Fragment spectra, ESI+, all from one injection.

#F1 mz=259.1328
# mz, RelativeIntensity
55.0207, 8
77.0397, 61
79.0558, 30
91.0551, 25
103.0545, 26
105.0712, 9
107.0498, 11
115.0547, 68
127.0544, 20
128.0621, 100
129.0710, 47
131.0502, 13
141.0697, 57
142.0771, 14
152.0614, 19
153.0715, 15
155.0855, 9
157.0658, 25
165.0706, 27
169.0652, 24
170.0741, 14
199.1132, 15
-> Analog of 16alpha-hydroxyestrone (CC12CCC3c4ccc(O)cc4CCC3C1CC(=O)C2O); mass difference -28.0313, -C2H4. Formula C16H18O3, [M+H]+. The formula is firmer than the structure. tR 6.4 min.
Peaks:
77.0397 C6H5+ (loss of C10H14O3)
79.0558 C6H7+ (loss of C10H12O3)
91.0551 C7H7+ (loss of C9H12O3)
103.0545 C8H7+ (loss of C8H12O3)
105.0712 C8H9+ (loss of C8H10O3)
107.0498 C7H7O+ (loss of C9H12O2)
115.0547 C9H7+ (loss of C7H12O3)
127.0544 C10H7+ (loss of C6H12O3)
129.0710 C10H9+ (loss of C6H10O3)
131.0502 C9H7O+ (loss of C7H12O2)
141.0697 C11H9+ (loss of C5H10O3)
153.0715 C12H9+ (loss of C4H10O3)
155.0855 C12H11+ (loss of C4H8O3)
157.0658 C11H9O+ (loss of C5H10O2)
165.0706 C13H9+ (loss of C3H10O3)
169.0652 C12H9O+ (loss of C4H10O2)

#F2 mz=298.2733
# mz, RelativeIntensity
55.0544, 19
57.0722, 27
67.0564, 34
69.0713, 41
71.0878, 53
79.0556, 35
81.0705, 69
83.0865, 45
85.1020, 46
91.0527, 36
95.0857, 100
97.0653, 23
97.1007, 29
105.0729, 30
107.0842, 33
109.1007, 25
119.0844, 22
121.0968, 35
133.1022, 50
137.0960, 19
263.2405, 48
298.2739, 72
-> Composition C18H36NO2+; not identified further. tR 6.4 min.
Peaks:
55.0544 C4H7+
69.0713 C5H9+
79.0556 C6H7+
81.0705 C6H9+
83.0865 C6H11+
85.1020 C6H13+
91.0527 C7H7+
95.0857 C7H11+
97.0653 C6H9O+
97.1007 C7H13+
107.0842 C8H11+ (loss of C10H25NO2)
109.1007 C8H13+ (loss of C10H23NO2)
119.0844 C9H11+ (loss of C9H25NO2)
133.1022 C10H13+ (loss of C8H23NO2)
137.0960 C9H13O+ (loss of C9H23NO)
298.2739 C18H36NO2+ (precursor)

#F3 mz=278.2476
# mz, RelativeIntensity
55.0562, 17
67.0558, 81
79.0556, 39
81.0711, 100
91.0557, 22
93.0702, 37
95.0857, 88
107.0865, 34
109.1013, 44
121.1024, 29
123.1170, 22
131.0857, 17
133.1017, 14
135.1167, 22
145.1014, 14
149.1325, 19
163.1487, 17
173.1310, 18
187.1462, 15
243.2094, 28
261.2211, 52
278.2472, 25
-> Composition C18H32NO+; not identified further. Class: Fatty Acyls. tR 6.4 min.
Peaks:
67.0558 C5H7+
79.0556 C6H7+ (loss of C12H25NO)
81.0711 C6H9+ (loss of C12H23NO)
91.0557 C7H7+ (loss of C11H25NO)
93.0702 C7H9+ (loss of C11H23NO)
95.0857 C7H11+ (loss of C11H21NO)
107.0865 C8H11+ (loss of C10H21NO)
109.1013 C8H13+ (loss of C10H19NO)
121.1024 C9H13+ (loss of C9H19NO)
123.1170 C9H15+ (loss of C9H17NO)
131.0857 C10H11+ (loss of C8H21NO)
133.1017 C10H13+ (loss of C8H19NO)
135.1167 C10H15+ (loss of C8H17NO)
145.1014 C11H13+ (loss of C7H19NO)
149.1325 C11H17+ (loss of C7H15NO)
163.1487 C12H19+ (loss of C6H13NO)
243.2094 C18H27+ (loss of H2O + NH3)
261.2211 C18H29O+ (loss of NH3)
278.2472 C18H32NO+ (precursor)

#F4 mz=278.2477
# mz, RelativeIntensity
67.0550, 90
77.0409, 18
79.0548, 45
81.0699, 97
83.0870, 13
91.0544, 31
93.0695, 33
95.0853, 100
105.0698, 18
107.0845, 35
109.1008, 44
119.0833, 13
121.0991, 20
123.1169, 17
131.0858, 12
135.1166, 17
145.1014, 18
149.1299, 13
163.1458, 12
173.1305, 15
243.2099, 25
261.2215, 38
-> Composition C18H32NO+; not identified further. Class: Fatty Acyls. tR 6.4 min.
Peaks:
67.0550 C5H7+
79.0548 C6H7+ (loss of C12H25NO)
81.0699 C6H9+ (loss of C12H23NO)
83.0870 C6H11+ (loss of C12H21NO)
91.0544 C7H7+ (loss of C11H25NO)
93.0695 C7H9+ (loss of C11H23NO)
95.0853 C7H11+ (loss of C11H21NO)
105.0698 C8H9+ (loss of C10H23NO)
107.0845 C8H11+ (loss of C10H21NO)
109.1008 C8H13+ (loss of C10H19NO)
123.1169 C9H15+ (loss of C9H17NO)
131.0858 C10H11+ (loss of C8H21NO)
135.1166 C10H15+ (loss of C8H17NO)
145.1014 C11H13+ (loss of C7H19NO)
243.2099 C18H27+ (loss of H2O + NH3)
261.2215 C18H29O+ (loss of NH3)

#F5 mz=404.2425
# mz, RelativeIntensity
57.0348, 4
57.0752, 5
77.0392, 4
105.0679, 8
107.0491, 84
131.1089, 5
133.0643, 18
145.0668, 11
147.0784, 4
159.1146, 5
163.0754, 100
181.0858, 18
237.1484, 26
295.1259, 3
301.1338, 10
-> Composition C23H34NO5+; not identified further. tR 6.4 min.
Peaks:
57.0348 C3H5O+
77.0392 C6H5+
107.0491 C7H7O+
133.0643 C9H9O+
163.0754 C10H11O2+
181.0858 C10H13O3+
237.1484 C14H21O3+ (loss of C9H13NO2)

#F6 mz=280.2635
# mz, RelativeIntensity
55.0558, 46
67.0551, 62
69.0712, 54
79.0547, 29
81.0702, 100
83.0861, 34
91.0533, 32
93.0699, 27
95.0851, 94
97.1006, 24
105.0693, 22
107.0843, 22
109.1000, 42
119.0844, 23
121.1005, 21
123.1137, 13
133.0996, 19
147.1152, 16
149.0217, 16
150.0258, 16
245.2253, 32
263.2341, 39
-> Composition C18H34NO+; not identified further. Class: Fatty Acyls. tR 6.6 min.
Peaks:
55.0558 C4H7+
67.0551 C5H7+
69.0712 C5H9+
79.0547 C6H7+
81.0702 C6H9+ (loss of C12H25NO)
83.0861 C6H11+ (loss of C12H23NO)
91.0533 C7H7+ (loss of C11H27NO)
93.0699 C7H9+ (loss of C11H25NO)
95.0851 C7H11+ (loss of C11H23NO)
97.1006 C7H13+ (loss of C11H21NO)
105.0693 C8H9+ (loss of C10H25NO)
107.0843 C8H11+ (loss of C10H23NO)
109.1000 C8H13+ (loss of C10H21NO)
119.0844 C9H11+ (loss of C9H23NO)
121.1005 C9H13+ (loss of C9H21NO)
245.2253 C18H29+ (loss of H2O + NH3)

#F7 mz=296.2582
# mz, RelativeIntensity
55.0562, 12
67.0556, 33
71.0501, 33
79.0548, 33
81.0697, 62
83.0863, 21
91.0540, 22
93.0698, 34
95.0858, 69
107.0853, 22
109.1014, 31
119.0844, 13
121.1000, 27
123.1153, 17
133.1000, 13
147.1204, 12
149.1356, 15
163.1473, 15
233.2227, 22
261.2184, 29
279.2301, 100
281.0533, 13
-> Composition C18H34NO2+; not identified further. tR 6.6 min.
Peaks:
67.0556 C5H7+
71.0501 C4H7O+
79.0548 C6H7+
81.0697 C6H9+
83.0863 C6H11+
91.0540 C7H7+
93.0698 C7H9+
95.0858 C7H11+
107.0853 C8H11+ (loss of C10H23NO2)
109.1014 C8H13+ (loss of C10H21NO2)
119.0844 C9H11+ (loss of C9H23NO2)
121.1000 C9H13+ (loss of C9H21NO2)
133.1000 C10H13+ (loss of C8H21NO2)
163.1473 C12H19+ (loss of C6H15NO2)
279.2301 C18H31O2+ (loss of NH3)

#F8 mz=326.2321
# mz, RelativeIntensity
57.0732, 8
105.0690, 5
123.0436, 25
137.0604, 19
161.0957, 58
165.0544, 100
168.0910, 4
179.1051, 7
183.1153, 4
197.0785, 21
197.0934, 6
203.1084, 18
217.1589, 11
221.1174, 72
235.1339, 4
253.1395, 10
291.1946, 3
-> Ion C18H32NO4+, likely [M+NH4]+ of C18H28O4; structure open. tR 6.6 min.
Peaks:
105.0690 C8H9+
123.0436 C7H7O2+
137.0604 C8H9O2+ (loss of C10H23NO2)
161.0957 C11H13O+ (loss of C7H19NO3)
165.0544 C9H9O3+ (loss of C9H23NO)
179.1051 C11H15O2+ (loss of C7H17NO2)
217.1589 C15H21O+ (loss of C3H11NO3)

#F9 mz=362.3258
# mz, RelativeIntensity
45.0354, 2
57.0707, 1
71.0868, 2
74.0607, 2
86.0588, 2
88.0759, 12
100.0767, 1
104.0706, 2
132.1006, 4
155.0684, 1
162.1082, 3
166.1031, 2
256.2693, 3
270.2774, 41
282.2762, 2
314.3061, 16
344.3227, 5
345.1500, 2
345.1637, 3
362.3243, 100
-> Composition C20H44NO4+; not identified further. tR 6.6 min.
Ranked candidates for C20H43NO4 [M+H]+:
0.23 3-[2,3-dihydroxypropyl(tetradecyl)amino]propane-1,2-diol, CCCCCCCCCCCCCCN(CC(O)CO)CC(O)CO
0.77 something else
Peaks:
71.0868 C5H11+
86.0588 C4H8NO+
88.0759 C4H10NO+
104.0706 C4H10NO2+
132.1006 C6H14NO2+
270.2774 C17H36NO+ (loss of C3H8O3)
314.3061 C19H40NO2+ (loss of CH4O2)
362.3243 C20H44NO4+ (precursor)

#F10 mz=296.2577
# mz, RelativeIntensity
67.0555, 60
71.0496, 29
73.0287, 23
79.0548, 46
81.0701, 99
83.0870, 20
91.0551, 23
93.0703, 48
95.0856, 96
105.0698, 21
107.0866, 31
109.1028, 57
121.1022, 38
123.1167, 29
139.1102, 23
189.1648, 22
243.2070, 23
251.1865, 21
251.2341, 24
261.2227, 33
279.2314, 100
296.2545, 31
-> Composition C18H34NO2+; not identified further. tR 6.7 min.
Peaks:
67.0555 C5H7+
71.0496 C4H7O+
73.0287 C3H5O2+
79.0548 C6H7+
81.0701 C6H9+
83.0870 C6H11+
91.0551 C7H7+
93.0703 C7H9+
95.0856 C7H11+
105.0698 C8H9+ (loss of C10H25NO2)
107.0866 C8H11+ (loss of C10H23NO2)
109.1028 C8H13+ (loss of C10H21NO2)
121.1022 C9H13+ (loss of C9H21NO2)
123.1167 C9H15+ (loss of C9H19NO2)
261.2227 C18H29O+ (loss of H2O + NH3)
279.2314 C18H31O2+ (loss of NH3)

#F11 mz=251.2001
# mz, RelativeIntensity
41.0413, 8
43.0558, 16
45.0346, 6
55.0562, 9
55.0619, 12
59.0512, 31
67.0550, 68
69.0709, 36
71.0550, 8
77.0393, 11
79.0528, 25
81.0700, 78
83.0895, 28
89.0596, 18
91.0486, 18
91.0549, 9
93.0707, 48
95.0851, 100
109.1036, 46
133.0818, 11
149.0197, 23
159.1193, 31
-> Composition C16H27O2+; not identified further. tR 6.7 min.
Peaks:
43.0558 C3H7+
45.0346 C2H5O+
67.0550 C5H7+ (loss of C11H20O2)
69.0709 C5H9+ (loss of C11H18O2)
77.0393 C6H5+ (loss of C10H22O2)
79.0528 C6H7+ (loss of C10H20O2)
81.0700 C6H9+ (loss of C10H18O2)
91.0549 C7H7+ (loss of C9H20O2)
93.0707 C7H9+ (loss of C9H18O2)
95.0851 C7H11+ (loss of C9H16O2)

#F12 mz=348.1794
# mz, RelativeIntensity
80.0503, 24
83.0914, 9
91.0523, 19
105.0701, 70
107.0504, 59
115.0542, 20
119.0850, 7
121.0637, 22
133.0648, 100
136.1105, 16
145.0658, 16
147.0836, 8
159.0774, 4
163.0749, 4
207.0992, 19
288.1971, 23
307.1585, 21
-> Composition C19H26NO5+; not identified further. tR 6.7 min.
Peaks:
105.0701 C8H9+
107.0504 C7H7O+
115.0542 C9H7+
119.0850 C9H11+
121.0637 C8H9O+
133.0648 C9H9O+
145.0658 C10H9O+
163.0749 C10H11O2+ (loss of C9H15NO3)

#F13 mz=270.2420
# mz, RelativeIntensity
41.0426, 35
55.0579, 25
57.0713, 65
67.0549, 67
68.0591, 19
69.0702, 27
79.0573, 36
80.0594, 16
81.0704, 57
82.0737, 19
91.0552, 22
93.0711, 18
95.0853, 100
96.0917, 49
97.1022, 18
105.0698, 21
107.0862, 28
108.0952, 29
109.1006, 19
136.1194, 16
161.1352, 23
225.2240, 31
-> Composition C16H32NO2+; not identified further. tR 6.7 min.
Peaks:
57.0713 C4H9+
67.0549 C5H7+
69.0702 C5H9+
81.0704 C6H9+ (loss of C10H23NO2)
91.0552 C7H7+ (loss of C9H25NO2)
93.0711 C7H9+ (loss of C9H23NO2)
95.0853 C7H11+ (loss of C9H21NO2)
97.1022 C7H13+ (loss of C9H19NO2)
105.0698 C8H9+ (loss of C8H23NO2)
107.0862 C8H11+ (loss of C8H21NO2)
109.1006 C8H13+ (loss of C8H19NO2)

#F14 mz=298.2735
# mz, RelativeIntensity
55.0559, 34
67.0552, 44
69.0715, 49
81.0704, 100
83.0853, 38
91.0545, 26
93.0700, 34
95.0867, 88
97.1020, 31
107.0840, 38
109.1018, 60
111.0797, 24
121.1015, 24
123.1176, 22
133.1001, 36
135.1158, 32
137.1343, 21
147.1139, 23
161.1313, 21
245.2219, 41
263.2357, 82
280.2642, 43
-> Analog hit: FA 18:2 | [M+H]+ | delta +17.0265 | +H3N. Ion formula C18H36NO2+. Treat the relationship as a lead only. tR 6.7 min.
Peaks:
67.0552 C5H7+
69.0715 C5H9+
81.0704 C6H9+
83.0853 C6H11+
91.0545 C7H7+
93.0700 C7H9+
95.0867 C7H11+
97.1020 C7H13+
109.1018 C8H13+ (loss of C10H23NO2)
111.0797 C7H11O+ (loss of C11H25NO)
121.1015 C9H13+ (loss of C9H23NO2)
123.1176 C9H15+ (loss of C9H21NO2)
133.1001 C10H13+ (loss of C8H23NO2)
135.1158 C10H15+ (loss of C8H21NO2)
161.1313 C12H17+ (loss of C6H19NO2)
263.2357 C18H31O+ (loss of H2O + NH3)
280.2642 C18H34NO+ (loss of H2O)

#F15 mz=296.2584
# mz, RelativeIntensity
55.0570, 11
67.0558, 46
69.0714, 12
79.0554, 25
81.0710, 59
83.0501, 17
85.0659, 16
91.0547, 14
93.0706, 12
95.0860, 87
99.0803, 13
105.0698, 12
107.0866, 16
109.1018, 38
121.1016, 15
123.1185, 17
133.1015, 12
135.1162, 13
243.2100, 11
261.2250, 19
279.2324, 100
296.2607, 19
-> Composition C18H34NO2+; not identified further. tR 6.7 min.
Peaks:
67.0558 C5H7+
69.0714 C5H9+
79.0554 C6H7+
81.0710 C6H9+
83.0501 C5H7O+
85.0659 C5H9O+
91.0547 C7H7+
93.0706 C7H9+
95.0860 C7H11+
99.0803 C6H11O+ (loss of C12H23NO)
105.0698 C8H9+ (loss of C10H25NO2)
107.0866 C8H11+ (loss of C10H23NO2)
109.1018 C8H13+ (loss of C10H21NO2)
121.1016 C9H13+ (loss of C9H21NO2)
123.1185 C9H15+ (loss of C9H19NO2)
133.1015 C10H13+ (loss of C8H21NO2)
135.1162 C10H15+ (loss of C8H19NO2)
243.2100 C18H27+ (loss of 2 H2O + NH3)
279.2324 C18H31O2+ (loss of NH3)
296.2607 C18H34NO2+ (precursor)

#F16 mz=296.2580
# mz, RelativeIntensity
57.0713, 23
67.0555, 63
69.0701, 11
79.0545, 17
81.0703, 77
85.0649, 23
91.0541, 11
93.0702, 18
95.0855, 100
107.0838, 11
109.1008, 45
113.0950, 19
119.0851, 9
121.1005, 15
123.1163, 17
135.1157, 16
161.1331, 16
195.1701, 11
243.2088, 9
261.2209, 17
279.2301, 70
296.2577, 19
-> Composition C18H34NO2+; not identified further. tR 6.8 min.
Peaks:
57.0713 C4H9+
67.0555 C5H7+
69.0701 C5H9+
79.0545 C6H7+
81.0703 C6H9+
85.0649 C5H9O+
91.0541 C7H7+
93.0702 C7H9+
95.0855 C7H11+
109.1008 C8H13+ (loss of C10H21NO2)
113.0950 C7H13O+ (loss of C11H21NO)
119.0851 C9H11+ (loss of C9H23NO2)
121.1005 C9H13+ (loss of C9H21NO2)
123.1163 C9H15+ (loss of C9H19NO2)
135.1157 C10H15+ (loss of C8H19NO2)
161.1331 C12H17+ (loss of C6H17NO2)
243.2088 C18H27+ (loss of 2 H2O + NH3)
261.2209 C18H29O+ (loss of H2O + NH3)
279.2301 C18H31O2+ (loss of NH3)
296.2577 C18H34NO2+ (precursor)

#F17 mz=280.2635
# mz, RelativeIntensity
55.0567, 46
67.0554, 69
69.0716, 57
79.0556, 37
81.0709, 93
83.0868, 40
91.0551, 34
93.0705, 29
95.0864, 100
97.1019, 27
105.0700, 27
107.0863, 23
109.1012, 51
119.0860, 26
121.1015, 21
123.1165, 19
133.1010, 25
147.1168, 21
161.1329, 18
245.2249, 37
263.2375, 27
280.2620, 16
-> Composition C18H34NO+; not identified further. Class: Fatty Acyls. tR 6.8 min.
Peaks:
67.0554 C5H7+
79.0556 C6H7+
81.0709 C6H9+ (loss of C12H25NO)
83.0868 C6H11+ (loss of C12H23NO)
91.0551 C7H7+ (loss of C11H27NO)
93.0705 C7H9+ (loss of C11H25NO)
95.0864 C7H11+ (loss of C11H23NO)
97.1019 C7H13+ (loss of C11H21NO)
105.0700 C8H9+ (loss of C10H25NO)
107.0863 C8H11+ (loss of C10H23NO)
109.1012 C8H13+ (loss of C10H21NO)
119.0860 C9H11+ (loss of C9H23NO)
121.1015 C9H13+ (loss of C9H21NO)
123.1165 C9H15+ (loss of C9H19NO)
133.1010 C10H13+ (loss of C8H21NO)
147.1168 C11H15+ (loss of C7H19NO)
245.2249 C18H29+ (loss of H2O + NH3)
263.2375 C18H31O+ (loss of NH3)
280.2620 C18H34NO+ (precursor)

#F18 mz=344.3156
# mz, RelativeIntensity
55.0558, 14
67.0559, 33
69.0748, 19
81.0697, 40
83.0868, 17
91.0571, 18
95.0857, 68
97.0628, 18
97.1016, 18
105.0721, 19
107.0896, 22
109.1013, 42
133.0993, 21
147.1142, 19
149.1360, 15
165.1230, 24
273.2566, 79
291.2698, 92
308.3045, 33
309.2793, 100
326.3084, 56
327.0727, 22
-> Composition C20H42NO3+; not identified further. tR 6.9 min.
Peaks:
55.0558 C4H7+
81.0697 C6H9+
83.0868 C6H11+
95.0857 C7H11+
97.1016 C7H13+
109.1013 C8H13+
273.2566 C20H33+ (loss of H9NO3)
291.2698 C20H35O+ (loss of 2 H2O + NH3)
309.2793 C20H37O2+ (loss of H2O + NH3)
326.3084 C20H40NO2+ (loss of H2O)

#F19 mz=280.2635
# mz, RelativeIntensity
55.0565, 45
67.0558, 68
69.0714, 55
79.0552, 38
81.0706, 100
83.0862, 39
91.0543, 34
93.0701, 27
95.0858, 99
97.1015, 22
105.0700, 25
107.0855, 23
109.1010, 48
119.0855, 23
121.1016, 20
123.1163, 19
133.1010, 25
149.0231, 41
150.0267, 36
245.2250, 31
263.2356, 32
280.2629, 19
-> Composition C18H34NO+; not identified further. Class: Fatty Acyls. tR 7.0 min.
Peaks:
67.0558 C5H7+
69.0714 C5H9+
79.0552 C6H7+
81.0706 C6H9+ (loss of C12H25NO)
83.0862 C6H11+ (loss of C12H23NO)
91.0543 C7H7+ (loss of C11H27NO)
93.0701 C7H9+ (loss of C11H25NO)
95.0858 C7H11+ (loss of C11H23NO)
97.1015 C7H13+ (loss of C11H21NO)
105.0700 C8H9+ (loss of C10H25NO)
107.0855 C8H11+ (loss of C10H23NO)
109.1010 C8H13+ (loss of C10H21NO)
119.0855 C9H11+ (loss of C9H23NO)
121.1016 C9H13+ (loss of C9H21NO)
123.1163 C9H15+ (loss of C9H19NO)
133.1010 C10H13+ (loss of C8H21NO)
245.2250 C18H29+ (loss of H2O + NH3)
263.2356 C18H31O+ (loss of NH3)
280.2629 C18H34NO+ (precursor)

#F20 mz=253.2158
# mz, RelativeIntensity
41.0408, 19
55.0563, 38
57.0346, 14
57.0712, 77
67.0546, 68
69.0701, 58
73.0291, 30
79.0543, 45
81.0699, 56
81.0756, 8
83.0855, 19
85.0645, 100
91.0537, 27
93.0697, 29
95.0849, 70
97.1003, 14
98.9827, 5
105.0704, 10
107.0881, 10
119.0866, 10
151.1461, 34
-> Composition C16H29O2+; not identified further. tR 7.1 min.
Peaks:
57.0346 C3H5O+ (loss of C13H24O)
57.0712 C4H9+ (loss of C12H20O2)
67.0546 C5H7+ (loss of C11H22O2)
69.0701 C5H9+ (loss of C11H20O2)
73.0291 C3H5O2+ (loss of C13H24)
79.0543 C6H7+ (loss of C10H22O2)
81.0699 C6H9+ (loss of C10H20O2)
83.0855 C6H11+ (loss of C10H18O2)
85.0645 C5H9O+ (loss of C11H20O)
91.0537 C7H7+ (loss of C9H22O2)
93.0697 C7H9+ (loss of C9H20O2)
95.0849 C7H11+ (loss of C9H18O2)
97.1003 C7H13+ (loss of C9H16O2)
105.0704 C8H9+ (loss of C8H20O2)
119.0866 C9H11+ (loss of C7H18O2)

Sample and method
Source given for the study: unidentified soil organisms
Acquired on: TripleTOF 5600
This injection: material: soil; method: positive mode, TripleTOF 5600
Data set: Nitrogen deposition soil samples
MassIVE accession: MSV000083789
